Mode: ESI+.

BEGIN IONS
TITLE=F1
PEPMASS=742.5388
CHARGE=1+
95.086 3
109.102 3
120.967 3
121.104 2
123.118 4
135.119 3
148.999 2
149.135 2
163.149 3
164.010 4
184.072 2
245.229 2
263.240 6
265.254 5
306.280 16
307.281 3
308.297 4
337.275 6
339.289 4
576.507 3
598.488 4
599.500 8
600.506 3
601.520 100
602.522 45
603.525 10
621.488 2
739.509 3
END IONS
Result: PE 36:3, C41H76NO8P, [M+H]+; phosphatidylethanolamine by its class-specific fragments. Retention time: 9.8 min.
Peaks:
123.118 = C9H15+
263.240 = C18H31O+
265.254 = C18H33O+
306.280 = C20H36NO+
308.297 = C20H38NO+
337.275 = C21H37O3+
601.520 = C39H69O4+

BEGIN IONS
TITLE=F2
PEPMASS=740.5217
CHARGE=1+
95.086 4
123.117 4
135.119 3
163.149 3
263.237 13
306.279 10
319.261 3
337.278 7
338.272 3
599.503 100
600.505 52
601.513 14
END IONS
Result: PE 36:4, C41H74NO8P, [M+H]+; phosphatidylethanolamine by its class-specific fragments. Sum composition; the individual chains are not resolved. Retention time: 8.4 min.
Peaks:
95.086 = C7H11+
123.117 = C9H15+
263.237 = C18H31O+
306.279 = C20H36NO+
337.278 = C21H37O3+
599.503 = C39H67O4+
600.505 = C38H66NO4+

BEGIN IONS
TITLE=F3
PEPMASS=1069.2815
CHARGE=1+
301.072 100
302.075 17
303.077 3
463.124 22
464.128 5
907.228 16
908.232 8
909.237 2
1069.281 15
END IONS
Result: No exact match. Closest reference: a known compound, COc1cc(-c2[o+]c3cccc(OC4OC(CO)C(O)C(O)C4O)c3cc2OC2OC(COC3OC(C)C(OC(=O)C=Cc4ccc(O)cc4)C(O)C3O)C(O)C(O)C2O)cc(O)c1O ([M]+ 917.2710), shifted by +152.0110 (+C7H4O4). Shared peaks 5, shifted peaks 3. That gives C50H53O26+. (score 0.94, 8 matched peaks). Retention time: 3.8 min.
Peaks:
301.072 = C16H13O6+
907.228 = C44H43O21+
1069.281 = C50H53O26+ (precursor)

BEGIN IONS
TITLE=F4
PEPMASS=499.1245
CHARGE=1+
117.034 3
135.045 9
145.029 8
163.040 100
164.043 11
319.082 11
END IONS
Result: Putatively Isochlorogenic acid A (C25H24O12, [M+H-H2O]+): O=C(C=Cc1ccc(O)c(O)c1)OC1CC(O)(C(=O)O)CC(OC(=O)C=Cc2ccc(O)c(O)c2)C1O Could also be Cynarin (O=C(C=Cc1ccc(O)c(O)c1)OC1CC(OC(=O)C=Cc2ccc(O)c(O)c2)(C(=O)O)CC(O)C1O). Class: Organic oxygen compounds / Organooxygen compounds. Retention time: 4.0 min.
Peaks:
117.034 = C8H5O+
135.045 = C8H7O2+
145.029 = C9H5O2+
163.040 = C9H7O3+
319.082 = C16H15O7+

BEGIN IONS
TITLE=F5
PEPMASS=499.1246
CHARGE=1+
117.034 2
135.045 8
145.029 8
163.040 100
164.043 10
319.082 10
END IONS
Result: [M+H-H2O]+, C25H24O12, O=C(C=Cc1ccc(O)c(O)c1)OC1CC(O)(C(=O)O)CC(OC(=O)C=Cc2ccc(O)c(O)c2)C1O, Isochlorogenic acid A [level 2] The spectrum does not separate it from Cynarin (O=C(C=Cc1ccc(O)c(O)c1)OC1CC(OC(=O)C=Cc2ccc(O)c(O)c2)(C(=O)O)CC(O)C1O). Compound class: Organooxygen compounds. Retention time: 4.0 min.
Peaks:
117.034 = C8H5O+
135.045 = C8H7O2+
145.029 = C9H5O2+
163.040 = C9H7O3+
319.082 = C16H15O7+

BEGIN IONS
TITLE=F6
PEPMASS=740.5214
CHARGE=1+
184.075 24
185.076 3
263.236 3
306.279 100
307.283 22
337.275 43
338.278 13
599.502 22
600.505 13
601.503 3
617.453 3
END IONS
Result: The ion is C41H75NO8P+. Class: Glycerophospholipids. Retention time: 9.3 min.
Peaks:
306.279 = C20H36NO+
337.275 = C21H37O3+
600.505 = C38H66NO4+

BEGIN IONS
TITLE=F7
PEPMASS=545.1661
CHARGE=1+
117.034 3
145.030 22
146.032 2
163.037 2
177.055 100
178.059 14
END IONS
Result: [M+H]+ of 4,5-Diferuloylquinic acid (C27H28O12); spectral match. COc1cc(C=CC(=O)OC2CC(O)(C(=O)O)CC(O)C2OC(=O)C=Cc2ccc(O)c(OC)c2)ccc1O. Compound class: Organic oxygen compounds > Organooxygen compounds. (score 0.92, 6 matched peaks). Retention time: 4.5 min.
Peaks:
117.034 = C8H5O+
145.030 = C9H5O2+
177.055 = C10H9O3+ feruloyl acylium

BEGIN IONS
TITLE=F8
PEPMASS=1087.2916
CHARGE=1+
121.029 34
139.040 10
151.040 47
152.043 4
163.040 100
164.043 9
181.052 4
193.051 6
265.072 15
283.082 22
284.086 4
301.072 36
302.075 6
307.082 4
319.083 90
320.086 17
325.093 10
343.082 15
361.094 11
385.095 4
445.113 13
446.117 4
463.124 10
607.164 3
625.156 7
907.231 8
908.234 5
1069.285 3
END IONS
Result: The ion is C50H55O27+. This ion alone may not settle the call. Retention time: 3.8 min.
Peaks:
121.029 = C7H5O2+
139.040 = C7H7O3+
151.040 = C8H7O3+
163.040 = C9H7O3+
193.051 = C10H9O4+
265.072 = C13H13O6+
283.082 = C13H15O7+
301.072 = C16H13O6+
319.083 = C16H15O7+
325.093 = C15H17O8+
343.082 = C18H15O7+
361.094 = C18H17O8+
907.231 = C44H43O21+

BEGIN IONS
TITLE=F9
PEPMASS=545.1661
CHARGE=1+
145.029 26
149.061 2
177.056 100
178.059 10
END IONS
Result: 4,5-Diferuloylquinic acid, C27H28O12, [M+H]+, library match (level 2). SMILES c1(OC)cc(C=CC(=O)OC2C(O)CC(O)(C(=O)O)CC2OC(=O)C=Cc2ccc(O)c(OC)c2)ccc1O A positional isomer or stereoisomer could give the same spectrum. Compound class: Organic oxygen compounds / Organooxygen compounds. Retention time: 4.5 min.
Peaks:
145.029 = C9H5O2+
149.061 = C9H9O2+ from *C=Cc1ccc(O)c(OC)c1
177.056 = C10H9O3+ feruloyl acylium

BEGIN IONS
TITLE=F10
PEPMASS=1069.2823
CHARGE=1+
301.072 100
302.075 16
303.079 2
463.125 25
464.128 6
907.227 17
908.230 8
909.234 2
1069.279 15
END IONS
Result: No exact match. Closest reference: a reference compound, COc1cc(-c2[o+]c3cccc(OC4OC(CO)C(O)C(O)C4O)c3cc2OC2OC(COC3OC(C)C(OC(=O)C=Cc4ccc(O)cc4)C(O)C3O)C(O)C(O)C2O)cc(O)c1O ([M]+ 917.2710), shifted by +152.0110 (+C7H4O4). 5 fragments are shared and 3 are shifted. Ion formula C50H53O26+. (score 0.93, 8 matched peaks). Retention time: 3.8 min.
Peaks:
301.072 = C16H13O6+
1069.279 = C50H53O26+ (precursor)

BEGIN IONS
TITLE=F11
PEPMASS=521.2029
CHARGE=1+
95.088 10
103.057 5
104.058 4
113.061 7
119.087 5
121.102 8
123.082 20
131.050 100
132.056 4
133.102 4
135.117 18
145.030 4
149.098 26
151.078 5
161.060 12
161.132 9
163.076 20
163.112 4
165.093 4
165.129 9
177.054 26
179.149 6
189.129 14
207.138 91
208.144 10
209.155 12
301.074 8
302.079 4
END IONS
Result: The ion is C26H33O11+. Retention time: 3.3 min.
Peaks:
95.088 = C7H11+
103.057 = C8H7+
113.061 = C6H9O2+
119.087 = C9H11+
121.102 = C9H13+
123.082 = C8H11O+
131.050 = C9H7O+
133.102 = C10H13+
135.117 = C10H15+
145.030 = C9H5O2+
149.098 = C10H13O+
151.078 = C9H11O2+
161.060 = C10H9O2+
161.132 = C12H17+
163.076 = C10H11O2+
163.112 = C11H15O+
165.093 = C10H13O2+
165.129 = C11H17O+
177.054 = C10H9O3+
189.129 = C13H17O+
207.138 = C13H19O2+
209.155 = C13H21O2+
301.074 = C16H13O6+
Candidates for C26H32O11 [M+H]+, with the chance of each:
18% Dehydrodiconiferyl alcohol 4-O-beta-D-glucopyranoside, COc1cc(C2Oc3c(OC)cc(C=CCO)cc3C2CO)ccc1OC1OC(CO)C(O)C(O)C1O
82% not listed

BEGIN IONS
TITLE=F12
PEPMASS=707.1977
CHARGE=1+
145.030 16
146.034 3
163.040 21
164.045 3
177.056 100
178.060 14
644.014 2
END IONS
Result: The ion is C36H35O15+. Class: Organooxygen compounds. Retention time: 4.8 min.
Peaks:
145.030 = C9H5O2+
163.040 = C9H7O3+
177.056 = C10H9O3+

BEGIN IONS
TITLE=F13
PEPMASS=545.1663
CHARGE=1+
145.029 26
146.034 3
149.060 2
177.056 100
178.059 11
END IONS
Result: C27H28O12, seen as [M+H]+. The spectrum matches 4,5-Diferuloylquinic acid, COc1cc(C=CC(=O)OC2CC(O)(C(=O)O)CC(O)C2OC(=O)C=Cc2ccc(O)c(OC)c2)ccc1O (MSI level 2). Isomers are not excluded. (Organooxygen compounds). Retention time: 4.7 min.
Peaks:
145.029 = C9H5O2+
149.060 = C9H9O2+ from *C=Cc1ccc(O)c(OC)c1
177.056 = C10H9O3+ feruloyl acylium

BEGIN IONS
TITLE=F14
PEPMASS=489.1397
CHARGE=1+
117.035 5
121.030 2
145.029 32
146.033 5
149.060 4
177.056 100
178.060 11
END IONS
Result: The ion is C24H25O11+. Retention time: 4.5 min.
Peaks:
117.035 = C8H5O+
145.029 = C9H5O2+
149.060 = C9H9O2+
177.056 = C10H9O3+

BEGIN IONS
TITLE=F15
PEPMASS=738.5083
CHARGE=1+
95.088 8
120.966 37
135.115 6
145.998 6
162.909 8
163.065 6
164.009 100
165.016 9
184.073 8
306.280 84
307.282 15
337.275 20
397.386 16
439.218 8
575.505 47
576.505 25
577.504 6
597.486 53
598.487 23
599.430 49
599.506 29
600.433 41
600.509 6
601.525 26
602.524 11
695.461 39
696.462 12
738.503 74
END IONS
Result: The ion is C39H74NNaO8P+. Class: Glycerophospholipids. Retention time: 9.7 min.
Peaks:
145.998 = C2H6NNaO3P+
164.009 = C2H8NNaO4P+
165.016 = C6H6NaO4+
597.486 = C37H66NaO4+
599.506 = C37H68NaO4+
601.525 = C37H70NaO4+
602.524 = C38H68NO4+
695.461 = C37H69NaO8P+
738.503 = C39H74NNaO8P+ (precursor)

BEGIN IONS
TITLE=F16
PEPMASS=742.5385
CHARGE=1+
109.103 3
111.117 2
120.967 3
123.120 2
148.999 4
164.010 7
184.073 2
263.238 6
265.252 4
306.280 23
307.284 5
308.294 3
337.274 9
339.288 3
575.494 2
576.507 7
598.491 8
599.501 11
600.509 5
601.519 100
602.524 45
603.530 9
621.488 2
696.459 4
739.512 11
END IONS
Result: Lipid: PE 36:3 (C41H76NO8P, [M+H]+). Only the total of carbons and double bonds is known. Retention time: 9.7 min.
Peaks:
164.010 = C4H7NO4P+
263.238 = C18H31O+
265.252 = C18H33O+
306.280 = C20H36NO+
337.274 = C21H37O3+
601.519 = C39H69O4+

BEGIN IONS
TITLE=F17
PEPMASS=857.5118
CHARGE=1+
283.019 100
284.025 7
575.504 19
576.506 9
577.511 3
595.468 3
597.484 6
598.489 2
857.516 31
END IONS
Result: C43H79NaO13P+; most likely C43H79O13P as [M+Na]+. No structure assigned. Class: Glycerophospholipids. Retention time: 9.8 min.

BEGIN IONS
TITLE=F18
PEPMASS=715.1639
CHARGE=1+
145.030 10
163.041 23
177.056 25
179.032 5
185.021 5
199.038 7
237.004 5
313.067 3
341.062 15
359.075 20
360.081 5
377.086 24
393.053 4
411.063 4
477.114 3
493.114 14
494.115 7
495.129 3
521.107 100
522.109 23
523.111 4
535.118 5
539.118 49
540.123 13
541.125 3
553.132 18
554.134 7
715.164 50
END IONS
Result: C35H32NaO15+; most likely C35H32O15 as [M+Na]+. No structure assigned. Class: Organooxygen compounds. Retention time: 4.5 min.
Peaks:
145.030 = C9H5O2+
163.041 = C9H7O3+
177.056 = C10H9O3+
179.032 = C7H8NaO4+
185.021 = C9H6NaO3+
199.038 = C10H8NaO3+
715.164 = C35H32NaO15+ (precursor)
Candidates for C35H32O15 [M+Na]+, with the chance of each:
10% COc1cc(C=CC(=O)OC2C(OC(=O)C=Cc3ccc(O)c(O)c3)CC(O)(C(=O)O)CC2OC(=O)C=Cc2ccc(O)c(O)c2)ccc1O
8% COc1cc(C=CC(=O)OC2(C(=O)O)CC(O)C(OC(=O)C=Cc3ccc(O)c(O)c3)C(OC(=O)C=Cc3ccc(O)c(O)c3)C2)ccc1O (in silico)
4% COc1cc(C=CC(=O)OC2CC(O)(C(=O)O)CC(OC(=O)C=Cc3ccc(O)c(O)c3)C2OC(=O)C=Cc2ccc(O)c(O)c2)ccc1O (in silico)
78% not listed

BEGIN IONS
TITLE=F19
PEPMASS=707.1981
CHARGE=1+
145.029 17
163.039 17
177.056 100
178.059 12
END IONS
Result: The ion is C36H35O15+. Class: Organooxygen compounds. Retention time: 4.8 min.
Peaks:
145.029 = C9H5O2+
163.039 = C9H7O3+
177.056 = C10H9O3+

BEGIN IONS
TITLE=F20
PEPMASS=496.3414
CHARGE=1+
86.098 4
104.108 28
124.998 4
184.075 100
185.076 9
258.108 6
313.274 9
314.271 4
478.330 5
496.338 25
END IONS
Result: LPC 16:0, C24H50NO7P, [M+H]+; lysophosphatidylcholine by its class-specific fragments. Retention time: 7.0 min.
Peaks:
86.098 = C5H12N+
104.108 = C5H14NO+
313.274 = C19H37O3+
478.330 = C24H49NO6P+
496.338 = C24H51NO7P+ (precursor)

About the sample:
Source given for the study: food metagenome
MS platform: maXis
Preparation in this study: Standard ethanol extraction of food; C18 reversed-phase UHPLC, Bruker maXis Impact QTOF, positive polarity LC-MS/MS.
Run details: extract: ethanol; material: Sweet_potato_raw; method: C18 UHPLC, positive mode, maXis Impact
Project: GFOP - Food - plate26 fruit/veg mixed
Keywords: GFOP, food, fruit, mixed foods
Accession: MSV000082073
